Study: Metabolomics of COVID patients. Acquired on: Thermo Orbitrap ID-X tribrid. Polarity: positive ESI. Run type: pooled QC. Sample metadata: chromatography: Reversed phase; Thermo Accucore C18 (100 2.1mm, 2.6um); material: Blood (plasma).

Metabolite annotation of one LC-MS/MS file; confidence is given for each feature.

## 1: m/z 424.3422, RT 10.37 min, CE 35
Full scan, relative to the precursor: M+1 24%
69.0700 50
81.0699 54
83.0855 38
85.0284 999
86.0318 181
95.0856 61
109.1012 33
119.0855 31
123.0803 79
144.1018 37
Composition C25H46NO4+; not identified further.
Fragment ions: 123.0803 C8H11O+; 95.0856 C7H11+; 85.0284 C4H5O2+; 81.0699 C6H9+; 69.0700 C5H9+

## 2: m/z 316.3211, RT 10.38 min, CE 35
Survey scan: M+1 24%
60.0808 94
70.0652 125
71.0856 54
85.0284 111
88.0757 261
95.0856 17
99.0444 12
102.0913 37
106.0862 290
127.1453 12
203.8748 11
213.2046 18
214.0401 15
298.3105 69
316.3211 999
Composition C19H42NO2+; not identified further.
Fragment ions: 316.3211 C19H42NO2+ (precursor); 298.3105 C19H40NO+ loss of H2O; 95.0856 C7H11+; 71.0856 C5H11+

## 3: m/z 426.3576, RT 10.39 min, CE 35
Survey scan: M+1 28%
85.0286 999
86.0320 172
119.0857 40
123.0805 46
Composition C25H48NO4+; not identified further. Likely class: Fatty Acyls.
Fragment ions: 123.0805 C8H11O+; 119.0857 C9H11+; 85.0286 C4H5O2+

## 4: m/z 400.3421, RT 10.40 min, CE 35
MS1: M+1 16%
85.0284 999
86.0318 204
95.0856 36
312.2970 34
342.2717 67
acylcarnitine; CAR 16:0; C23H45NO4; [M+H]+.
Fragment ions: 85.0284 C4H5O2+

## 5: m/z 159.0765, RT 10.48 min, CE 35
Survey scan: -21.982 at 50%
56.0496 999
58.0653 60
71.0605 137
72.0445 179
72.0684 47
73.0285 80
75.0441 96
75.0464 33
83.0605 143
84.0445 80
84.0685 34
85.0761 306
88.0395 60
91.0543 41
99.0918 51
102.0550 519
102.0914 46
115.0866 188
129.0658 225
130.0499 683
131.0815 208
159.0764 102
Composition C6H11N2O3+; not identified further.
Fragment ions: 159.0764 C6H11N2O3+ (precursor); 131.0815 C5H11N2O2+ loss of CO; 130.0499 C5H8NO3+ loss of CH3N; 129.0658 C5H9N2O2+ loss of CH2O; 115.0866 C5H11N2O+ loss of CO2; 102.0550 C4H8NO2+ loss of C2H3NO; 88.0395 C3H6NO2+ loss of C3H5NO; 85.0761 C4H9N2+ loss of C2H2O3; 84.0445 C4H6NO+ loss of C2H5NO2; 83.0605 C4H7N2+ loss of C2H4O3; 75.0441 C3H7O2+ loss of C3H4N2O; 73.0285 C3H5O2+ loss of C3H6N2O; 72.0445 C3H6NO+ loss of C3H5NO2; 71.0605 C3H7N2+ loss of C3H4O3; 58.0653 C3H8N+; 56.0496 C3H6N+

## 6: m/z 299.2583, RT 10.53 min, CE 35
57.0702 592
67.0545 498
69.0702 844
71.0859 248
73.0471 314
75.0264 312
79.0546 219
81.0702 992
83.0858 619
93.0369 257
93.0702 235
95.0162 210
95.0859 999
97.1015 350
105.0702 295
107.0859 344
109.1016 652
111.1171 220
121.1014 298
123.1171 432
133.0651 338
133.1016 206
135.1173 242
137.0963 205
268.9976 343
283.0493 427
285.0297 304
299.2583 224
Composition C18H35O3+; not identified further.
Fragment ions: 299.2583 C18H35O3+ (precursor); 137.0963 C9H13O+; 135.1173 C10H15+; 133.1016 C10H13+; 123.1171 C9H15+; 121.1014 C9H13+; 111.1171 C8H15+; 109.1016 C8H13+; 107.0859 C8H11+; 105.0702 C8H9+; 97.1015 C7H13+; 95.0859 C7H11+; 93.0702 C7H9+; 83.0858 C6H11+; 81.0702 C6H9+; 79.0546 C6H7+; 71.0859 C5H11+; 69.0702 C5H9+; 67.0545 C5H7+; 57.0702 C4H9+

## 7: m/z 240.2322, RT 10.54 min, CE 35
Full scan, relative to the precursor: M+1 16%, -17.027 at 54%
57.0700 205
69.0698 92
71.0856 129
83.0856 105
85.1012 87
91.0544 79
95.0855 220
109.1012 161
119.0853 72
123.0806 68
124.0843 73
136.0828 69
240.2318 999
Composition C15H30NO+; not identified further.
Fragment ions: 240.2318 C15H30NO+ (precursor); 123.0806 C8H11O+; 119.0853 C9H11+; 109.1012 C8H13+; 95.0855 C7H11+; 91.0544 C7H7+; 85.1012 C6H13+; 83.0856 C6H11+; 71.0856 C5H11+; 69.0698 C5H9+; 57.0700 C4H9+

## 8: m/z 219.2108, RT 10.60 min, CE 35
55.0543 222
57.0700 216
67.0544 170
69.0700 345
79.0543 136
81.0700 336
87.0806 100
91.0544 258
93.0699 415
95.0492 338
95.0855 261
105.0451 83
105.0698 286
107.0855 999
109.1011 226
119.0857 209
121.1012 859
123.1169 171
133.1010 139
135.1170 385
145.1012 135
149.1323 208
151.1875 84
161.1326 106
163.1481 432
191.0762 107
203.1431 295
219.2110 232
Composition C16H27+; not identified further.
Fragment ions: 219.2110 C16H27+ (precursor); 163.1481 C12H19+ loss of C4H8; 161.1326 C12H17+ loss of C4H10; 149.1323 C11H17+ loss of C5H10; 135.1170 C10H15+ loss of C6H12; 133.1010 C10H13+ loss of C6H14; 123.1169 C9H15+ loss of C7H12; 121.1012 C9H13+ loss of C7H14; 119.0857 C9H11+; 109.1011 C8H13+; 107.0855 C8H11+; 105.0698 C8H9+; 95.0855 C7H11+; 93.0699 C7H9+; 91.0544 C7H7+; 81.0700 C6H9+; 79.0543 C6H7+; 69.0700 C5H9+; 67.0544 C5H7+; 57.0700 C4H9+; 55.0543 C4H7+
